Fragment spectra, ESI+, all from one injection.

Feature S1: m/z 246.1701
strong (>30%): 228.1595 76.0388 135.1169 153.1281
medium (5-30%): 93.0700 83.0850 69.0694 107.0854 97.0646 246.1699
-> [M+H]+ of 3-hydroxydecanoyl glycine (C12H23NO4); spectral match. CCCCCCCC(O)CC(=O)NCC(=O)O Regioisomers cannot be ruled out by MS2. Retention 442 s.
Annotated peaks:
  m/z 69.0694 C5H9+ loss of C7H15NO4
  m/z 76.0388 C2H6NO2+ loss of C10H18O2
  m/z 83.0850 C6H11+ loss of C6H13NO4
  m/z 93.0700 C7H9+ loss of C5H15NO4
  m/z 97.0646 C6H9O+ loss of C6H15NO3
  m/z 107.0854 C8H11+ loss of C4H13NO4
  m/z 135.1169 C10H15+ loss of C2H9NO4
  m/z 153.1281 C10H17O+ loss of C2H7NO3
  m/z 228.1595 C12H22NO3+ loss of H2O
  m/z 246.1699 C12H24NO4+ (precursor)

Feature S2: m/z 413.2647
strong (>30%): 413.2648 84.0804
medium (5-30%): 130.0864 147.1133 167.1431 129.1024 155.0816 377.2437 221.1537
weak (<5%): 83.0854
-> Level 3: related to FA 12:1 amide of lysine, with +C3H2O3 (+86.0004 Da). (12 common, 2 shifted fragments) Formula C21H36N2O6, [M+H]+. The formula is firmer than the structure. Retention 442 s.
Annotated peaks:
  m/z 83.0854 C6H11+
  m/z 84.0804 C5H10N+
  m/z 129.1024 C6H13N2O+
  m/z 130.0864 C6H12NO2+
  m/z 147.1133 C6H15N2O2+
  m/z 377.2437 C21H33N2O4+ loss of 2 H2O
  m/z 413.2648 C21H37N2O6+ (precursor)

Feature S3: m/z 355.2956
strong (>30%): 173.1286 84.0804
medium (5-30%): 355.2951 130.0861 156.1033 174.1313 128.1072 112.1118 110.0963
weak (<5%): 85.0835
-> The ion is C20H39N2O3+. Class: Carboxylic acids and derivatives. Confidence 0.95. Retention 442 s.
Annotated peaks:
  m/z 84.0804 C5H10N+
  m/z 110.0963 C7H12N+
  m/z 112.1118 C7H14N+
  m/z 128.1072 C7H14NO+
  m/z 130.0861 C6H12NO2+
  m/z 173.1286 C8H17N2O2+ loss of C12H22O
  m/z 355.2951 C20H39N2O3+ (precursor)

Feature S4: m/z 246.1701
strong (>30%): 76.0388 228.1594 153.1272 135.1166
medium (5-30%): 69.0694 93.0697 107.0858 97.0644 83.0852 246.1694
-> [M+H]+, C12H23NO4, CCCCCCCC(O)CC(=O)NCC(=O)O, 3-hydroxydecanoyl glycine [level 2]. Retention 443 s.
Annotated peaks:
  m/z 69.0694 C5H9+ loss of C7H15NO4
  m/z 76.0388 C2H6NO2+ loss of C10H18O2
  m/z 83.0852 C6H11+ loss of C6H13NO4
  m/z 93.0697 C7H9+ loss of C5H15NO4
  m/z 97.0644 C6H9O+ loss of C6H15NO3
  m/z 107.0858 C8H11+ loss of C4H13NO4
  m/z 135.1166 C10H15+ loss of C2H9NO4
  m/z 153.1272 C10H17O+ loss of C2H7NO3
  m/z 228.1594 C12H22NO3+ loss of H2O
  m/z 246.1694 C12H24NO4+ (precursor)

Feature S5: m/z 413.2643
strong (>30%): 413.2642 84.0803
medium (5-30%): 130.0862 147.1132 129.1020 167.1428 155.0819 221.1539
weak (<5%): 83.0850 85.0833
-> Level 3: related to FA 12:1 amide of lysine, with +C3H2O3 (+86.0004 Da). 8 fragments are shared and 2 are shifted. Ion C21H37N2O6+, neutral C21H36N2O6. Treat the relationship as a lead only. Retention 443 s.
Annotated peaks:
  m/z 83.0850 C6H11+
  m/z 84.0803 C5H10N+
  m/z 129.1020 C6H13N2O+
  m/z 130.0862 C6H12NO2+
  m/z 147.1132 C6H15N2O2+
  m/z 413.2642 C21H37N2O6+ (precursor)

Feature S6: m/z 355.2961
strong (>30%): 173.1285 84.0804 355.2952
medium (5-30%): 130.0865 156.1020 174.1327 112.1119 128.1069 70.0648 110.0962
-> The ion is C20H39N2O3+. Class: Carboxylic acids and derivatives. Confidence 0.95. Retention 445 s.
Annotated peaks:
  m/z 70.0648 C4H8N+
  m/z 84.0804 C5H10N+
  m/z 110.0962 C7H12N+
  m/z 112.1119 C7H14N+
  m/z 128.1069 C7H14NO+
  m/z 130.0865 C6H12NO2+
  m/z 156.1020 C8H14NO2+ loss of C12H25NO
  m/z 173.1285 C8H17N2O2+ loss of C12H22O
  m/z 355.2952 C20H39N2O3+ (precursor)

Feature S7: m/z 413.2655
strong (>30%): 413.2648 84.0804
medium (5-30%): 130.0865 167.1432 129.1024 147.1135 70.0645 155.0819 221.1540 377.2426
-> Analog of FA 12:1 amide of lysine; mass difference +86.0004, +C3H2O3. 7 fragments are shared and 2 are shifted. That gives C21H36N2O6 ([M+H]+). The link is tentative. Retention 445 s.
Annotated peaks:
  m/z 84.0804 C5H10N+
  m/z 129.1024 C6H13N2O+
  m/z 130.0865 C6H12NO2+
  m/z 147.1135 C6H15N2O2+
  m/z 377.2426 C21H33N2O4+ loss of 2 H2O
  m/z 413.2648 C21H37N2O6+ (precursor)

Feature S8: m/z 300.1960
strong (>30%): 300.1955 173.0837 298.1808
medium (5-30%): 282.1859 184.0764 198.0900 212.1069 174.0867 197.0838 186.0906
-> C19H26NO2+; most likely C19H25NO2 as [M+H]+. No structure assigned. Class: Quinolines and derivatives. Confidence 0.94. Retention 446 s.
Annotated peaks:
  m/z 173.0837 C11H11NO+•
  m/z 184.0764 C12H10NO+ loss of C7H16O
  m/z 186.0906 C12H12NO+ loss of C7H14O
  m/z 197.0838 C13H11NO+•
  m/z 212.1069 C14H14NO+ loss of C5H12O
  m/z 282.1859 C19H24NO+ loss of H2O
  m/z 300.1955 C19H26NO2+ (precursor)
Chance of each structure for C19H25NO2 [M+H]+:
  0.15 CCCCCCC=CCc1c(C)c(O)c2ccccc2[n+]1[O-]
  0.06 2-[(E)-1-hydroxynon-2-enyl]-3-methyl-1H-quinolin-4-one, CCCCCCC=CC(O)c1[nH]c2ccccc2c(=O)c1C
  0.03 CCCCCCC1OC1Cc1[nH]c2ccccc2c(=O)c1C (in silico)
  0.03 CCCCCCCC(=O)Cc1[nH]c2ccccc2c(=O)c1C (in silico)
  0.73 something else

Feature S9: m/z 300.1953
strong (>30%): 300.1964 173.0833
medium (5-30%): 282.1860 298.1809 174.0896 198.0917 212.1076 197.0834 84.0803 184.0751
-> C19H26NO2+; most likely C19H25NO2 as [M+H]+. No structure assigned. Class: Quinolines and derivatives. Confidence 0.94. Retention 448 s.
Annotated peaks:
  m/z 84.0803 C5H10N+
  m/z 173.0833 C11H11NO+•
  m/z 184.0751 C12H10NO+ loss of C7H16O
  m/z 197.0834 C13H11NO+•
  m/z 198.0917 C13H12NO+ loss of C6H14O
  m/z 212.1076 C14H14NO+ loss of C5H12O
  m/z 282.1860 C19H24NO+ loss of H2O
  m/z 300.1964 C19H26NO2+ (precursor)
Chance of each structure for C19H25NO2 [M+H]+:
  0.15 CCCCCCC=CCc1c(C)c(O)c2ccccc2[n+]1[O-]
  0.06 2-[(E)-1-hydroxynon-2-enyl]-3-methyl-1H-quinolin-4-one, CCCCCCC=CC(O)c1[nH]c2ccccc2c(=O)c1C
  0.03 CCCCCCC1OC1Cc1[nH]c2ccccc2c(=O)c1C (in silico)
  0.03 CCCCCCCC(=O)Cc1[nH]c2ccccc2c(=O)c1C (in silico)
  0.73 something else

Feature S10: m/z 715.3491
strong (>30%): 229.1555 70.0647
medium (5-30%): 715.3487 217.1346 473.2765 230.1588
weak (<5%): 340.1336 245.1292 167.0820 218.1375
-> C35H51N6O8S+; most likely C35H50N6O8S as [M+H]+. No structure assigned. Class: Polypeptides. Confidence 0.92. Retention 449 s.
Annotated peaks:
  m/z 70.0647 C4H8N+
  m/z 229.1555 C11H21N2O3+
  m/z 715.3487 C35H51N6O8S+ (precursor)

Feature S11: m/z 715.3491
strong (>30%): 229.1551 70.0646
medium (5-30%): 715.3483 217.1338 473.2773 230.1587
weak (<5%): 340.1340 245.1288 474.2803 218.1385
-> C35H51N6O8S+; most likely C35H50N6O8S as [M+H]+. No structure assigned. Class: Polypeptides. Confidence 0.92. Retention 452 s.
Annotated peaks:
  m/z 70.0646 C4H8N+
  m/z 217.1338 C13H17N2O+
  m/z 229.1551 C11H21N2O3+
  m/z 715.3483 C35H51N6O8S+ (precursor)

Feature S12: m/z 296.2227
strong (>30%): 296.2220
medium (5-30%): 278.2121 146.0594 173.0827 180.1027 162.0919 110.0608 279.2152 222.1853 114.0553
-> C17H30NO3+; most likely C17H29NO3 as [M+H]+. No structure assigned. Confidence 0.92. Retention 453 s.
Annotated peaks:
  m/z 110.0608 C6H8NO+ loss of C11H22O2
  m/z 114.0553 C5H8NO2+ loss of C12H22O
  m/z 146.0594 C9H8NO+ loss of C8H22O2
  m/z 162.0919 C10H12NO+ loss of C7H18O2
  m/z 180.1027 C10H14NO2+ loss of C7H16O
  m/z 222.1853 C14H24NO+ loss of C3H6O2
  m/z 278.2121 C17H28NO2+ loss of H2O
  m/z 296.2220 C17H30NO3+ (precursor)
Chance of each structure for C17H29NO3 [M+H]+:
  0.19 CCCCCCCCCCCC(O)=C1C(=O)CN(C)C1=O (in silico)
  0.81 something else

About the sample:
Source: Burkholderia thailandensis
Acquired on: impact II
Preparation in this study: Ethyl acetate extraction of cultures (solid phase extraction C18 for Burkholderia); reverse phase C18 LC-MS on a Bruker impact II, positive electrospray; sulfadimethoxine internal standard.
Sample: material: bacterial culture extract
